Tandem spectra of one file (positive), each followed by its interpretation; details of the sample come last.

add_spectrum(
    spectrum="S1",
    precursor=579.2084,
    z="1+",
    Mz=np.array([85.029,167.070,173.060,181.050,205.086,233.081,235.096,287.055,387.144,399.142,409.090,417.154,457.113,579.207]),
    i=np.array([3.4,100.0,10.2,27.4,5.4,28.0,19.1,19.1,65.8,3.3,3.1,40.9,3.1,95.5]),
    label=["","C9H11O3+","C11H9O2+","C9H9O4+","C12H13O3+","C13H13O4+","C13H15O4+","C15H11O6+","C21H23O7+","","","C22H25O8+","","C28H35O13+ precursor"]
)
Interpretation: Ion formula C28H35O13+; adduct and structure open. Class: Lignan glycosides. Eluted at 263 s.
Chance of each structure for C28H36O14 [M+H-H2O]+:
COc1cc(C2OCC3(OC4OC(CO)C(O)C(O)C4O)C(c4cc(OC)c(O)c(OC)c4)OCC23)cc(OC)c1O: 0.15
other: 0.85

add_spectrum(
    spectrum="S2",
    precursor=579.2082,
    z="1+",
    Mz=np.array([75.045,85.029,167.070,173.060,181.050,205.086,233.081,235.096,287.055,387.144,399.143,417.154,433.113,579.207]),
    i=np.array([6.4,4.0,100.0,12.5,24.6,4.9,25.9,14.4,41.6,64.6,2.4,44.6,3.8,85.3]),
    label=["C3H7O2+","","C9H11O3+","C11H9O2+","C9H9O4+","C12H13O3+","C13H13O4+","C13H15O4+","C15H11O6+","C21H23O7+","","C22H25O8+","","C28H35O13+ precursor"]
)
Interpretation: Ion formula C28H35O13+; adduct and structure open. Eluted at 264 s.

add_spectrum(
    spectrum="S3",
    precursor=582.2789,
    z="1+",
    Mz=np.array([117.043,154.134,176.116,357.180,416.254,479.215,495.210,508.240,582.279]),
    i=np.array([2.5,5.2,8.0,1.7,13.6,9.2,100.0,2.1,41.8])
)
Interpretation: No annotation. Eluted at 265 s.

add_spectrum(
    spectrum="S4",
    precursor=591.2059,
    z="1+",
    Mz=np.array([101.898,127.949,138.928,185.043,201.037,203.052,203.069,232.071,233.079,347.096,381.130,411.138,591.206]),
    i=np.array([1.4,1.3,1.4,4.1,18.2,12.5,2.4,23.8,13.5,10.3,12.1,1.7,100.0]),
    label=["","","","C6H10NaO5+","C6H10NaO6+","C6H12NaO6+","C10H12NaO3+","C11H13NaO4+•","C11H14NaO4+","","C20H22NaO6+","","C27H36NaO13+ precursor"]
)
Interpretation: Ion C27H36NaO13+, likely [M+Na]+ of C27H36O13; structure open. Eluted at 267 s.
Chance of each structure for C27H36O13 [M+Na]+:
Guaiacylglycerol beta-sinapyl ether 7-O-glucoside, COc1cc(C(OC2OC(CO)C(O)C(O)C2O)C(CO)Oc2c(OC)cc(C=CCO)cc2OC)ccc1O: 0.46
COc1cc(C=CCO)ccc1OC(CO)C(OC1OC(CO)C(O)C(O)C1O)c1cc(OC)c(O)c(OC)c1: 0.13
Citrusin B, COc1cc(C(O)C(CO)Oc2c(OC)cc(C=CCO)cc2OC)ccc1OC1OC(CO)C(O)C(O)C1O: 0.06
other: 0.35

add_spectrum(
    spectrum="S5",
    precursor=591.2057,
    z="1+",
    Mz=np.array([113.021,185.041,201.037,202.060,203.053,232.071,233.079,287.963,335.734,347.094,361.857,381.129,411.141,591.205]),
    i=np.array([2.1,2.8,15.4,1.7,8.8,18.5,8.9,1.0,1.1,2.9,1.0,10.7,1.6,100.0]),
    label=["C3H6NaO3+","C6H10NaO5+","C6H10NaO6+","","C6H12NaO6+","C11H13NaO4+•","C11H14NaO4+","","","C12H20NaO10+","","C20H22NaO6+","C21H24NaO7+","C27H36NaO13+ precursor"]
)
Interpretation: Ion C27H36NaO13+, likely [M+Na]+ of C27H36O13; structure open. Eluted at 268 s.
Chance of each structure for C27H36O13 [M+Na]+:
Guaiacylglycerol beta-sinapyl ether 7-O-glucoside, COc1cc(C(OC2OC(CO)C(O)C(O)C2O)C(CO)Oc2c(OC)cc(C=CCO)cc2OC)ccc1O: 0.46
COc1cc(C=CCO)ccc1OC(CO)C(OC1OC(CO)C(O)C(O)C1O)c1cc(OC)c(O)c(OC)c1: 0.13
Citrusin B, COc1cc(C(O)C(CO)Oc2c(OC)cc(C=CCO)cc2OC)ccc1OC1OC(CO)C(O)C(O)C1O: 0.06
other: 0.35

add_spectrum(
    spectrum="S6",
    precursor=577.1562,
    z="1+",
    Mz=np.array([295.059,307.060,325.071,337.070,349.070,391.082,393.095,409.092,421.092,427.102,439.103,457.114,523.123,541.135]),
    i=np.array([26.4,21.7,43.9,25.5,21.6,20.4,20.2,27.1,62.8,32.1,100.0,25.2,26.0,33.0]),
    label=["C17H11O5+","C18H11O5+","C18H13O6+","C19H13O6+","C20H13O6+","","","C22H17O8+","","C22H19O9+","C23H19O9+","C23H21O10+","C27H23O11+ (loss of 3 H2O)","C27H25O12+ (loss of 2 H2O)"]
)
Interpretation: Ion formula C27H29O14+; adduct and structure open. Eluted at 268 s.

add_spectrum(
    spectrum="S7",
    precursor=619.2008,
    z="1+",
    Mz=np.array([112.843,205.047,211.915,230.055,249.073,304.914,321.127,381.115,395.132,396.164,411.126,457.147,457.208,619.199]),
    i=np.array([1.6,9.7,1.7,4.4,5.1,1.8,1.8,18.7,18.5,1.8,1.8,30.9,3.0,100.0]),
    label=["","C9H10NaO4+","","C11H11NaO4+•","C11H14NaO5+","","C24H17O+","C16H22NaO9+","","","C17H24NaO10+","C22H26NaO9+","C22H33O10+","C28H36NaO14+ precursor"]
)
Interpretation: Ion C28H36NaO14+, likely [M+Na]+ of C28H36O14; structure open. Class: Lignan glycosides. Eluted at 269 s.
Chance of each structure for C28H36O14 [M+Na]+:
COc1cc(C=CC=O)cc(OC)c1OC(CO)C(O)c1cc(OC)c(OC2OC(CO)C(O)C(O)C2O)c(OC)c1 (in silico): 0.11
other: 0.89

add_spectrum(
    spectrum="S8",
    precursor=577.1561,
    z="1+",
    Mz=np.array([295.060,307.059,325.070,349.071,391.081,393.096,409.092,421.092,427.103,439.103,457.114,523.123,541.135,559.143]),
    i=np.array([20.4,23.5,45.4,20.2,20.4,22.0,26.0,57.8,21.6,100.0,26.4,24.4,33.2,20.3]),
    label=["C17H11O5+","C18H11O5+","C18H13O6+","C20H13O6+","","","C22H17O8+","","C22H19O9+","C23H19O9+","C23H21O10+","C27H23O11+ (loss of 3 H2O)","C27H25O12+ (loss of 2 H2O)","C27H27O13+ (loss of H2O)"]
)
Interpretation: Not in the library, but it fragments like 5,7-dihydroxy-3-(4-hydroxyphenyl)-6,8-bis[3,4,5-trihydroxy-6-(hydroxymethyl)oxan-2-yl]chromen-4-one (O=c1c(-c2ccc(O)cc2)coc2c(C3OC(CO)C(O)C(O)C3O)c(O)c(C3OC(CO)C(O)C(O)C3O)c(O)c12) offset by -18.0106 = -H2O. That gives C27H29O14+. The link is tentative. Eluted at 269 s.

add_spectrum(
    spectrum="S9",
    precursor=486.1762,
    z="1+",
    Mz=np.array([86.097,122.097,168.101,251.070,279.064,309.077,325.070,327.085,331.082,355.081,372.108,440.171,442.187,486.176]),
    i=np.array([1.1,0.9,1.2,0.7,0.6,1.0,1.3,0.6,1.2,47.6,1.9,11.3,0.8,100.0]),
    label=["","","","","","","","","","C19H15O7+","","C24H26NO7+ (loss of CH2O2)","","C25H28NO9+ precursor"]
)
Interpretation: Level 4: C25H28NO9+. Eluted at 269 s.

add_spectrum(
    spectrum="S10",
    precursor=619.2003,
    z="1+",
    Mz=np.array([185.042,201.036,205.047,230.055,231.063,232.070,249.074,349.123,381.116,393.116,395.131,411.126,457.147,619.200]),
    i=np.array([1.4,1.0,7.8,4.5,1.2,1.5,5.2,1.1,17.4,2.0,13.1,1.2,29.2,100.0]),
    label=["C6H10NaO5+","","C9H10NaO4+","C11H11NaO4+•","","","C11H14NaO5+","","C16H22NaO9+","C17H22NaO9+","C17H24NaO9+","C17H24NaO10+","C22H26NaO9+","C28H36NaO14+ precursor"]
)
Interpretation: Ion C28H36NaO14+, likely [M+Na]+ of C28H36O14; structure open. Eluted at 270 s.
Chance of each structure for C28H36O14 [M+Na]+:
COc1cc(C=CC=O)cc(OC)c1OC(CO)C(O)c1cc(OC)c(OC2OC(CO)C(O)C(O)C2O)c(OC)c1 (in silico): 0.11
other: 0.89

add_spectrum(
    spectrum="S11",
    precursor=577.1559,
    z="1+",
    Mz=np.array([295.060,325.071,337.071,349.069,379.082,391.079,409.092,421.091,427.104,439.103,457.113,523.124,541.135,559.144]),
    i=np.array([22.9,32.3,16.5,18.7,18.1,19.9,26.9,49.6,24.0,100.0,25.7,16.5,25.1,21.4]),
    label=["C17H11O5+","C18H13O6+","C19H13O6+","C20H13O6+","C21H15O7+","","C22H17O8+","","C22H19O9+","C23H19O9+","C23H21O10+","C27H23O11+ (loss of 3 H2O)","C27H25O12+ (loss of 2 H2O)","C27H27O13+ (loss of H2O)"]
)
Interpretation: Ion formula C27H29O14+; adduct and structure open. Eluted at 270 s.

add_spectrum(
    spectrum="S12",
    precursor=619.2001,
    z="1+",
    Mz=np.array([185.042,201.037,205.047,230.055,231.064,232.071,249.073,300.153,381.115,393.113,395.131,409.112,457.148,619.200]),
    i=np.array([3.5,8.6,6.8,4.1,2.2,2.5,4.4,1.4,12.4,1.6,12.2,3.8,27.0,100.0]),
    label=["C6H10NaO5+","C6H10NaO6+","C9H10NaO4+","C11H11NaO4+•","C11H12NaO4+","","C11H14NaO5+","","C16H22NaO9+","","C17H24NaO9+","","C22H26NaO9+","C28H36NaO14+ precursor"]
)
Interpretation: Ion C28H36NaO14+, likely [M+Na]+ of C28H36O14; structure open. Class: Lignan glycosides. Eluted at 271 s.
Chance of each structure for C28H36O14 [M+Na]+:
COc1cc(C=CC=O)cc(OC)c1OC(CO)C(O)c1cc(OC)c(OC2OC(CO)C(O)C(O)C2O)c(OC)c1 (in silico): 0.11
other: 0.89

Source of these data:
Source: Ratibida pinnata
Acquired on: Orbitrap Fusion
Setting: botanical garden, adult live plants
Material: flower
Study: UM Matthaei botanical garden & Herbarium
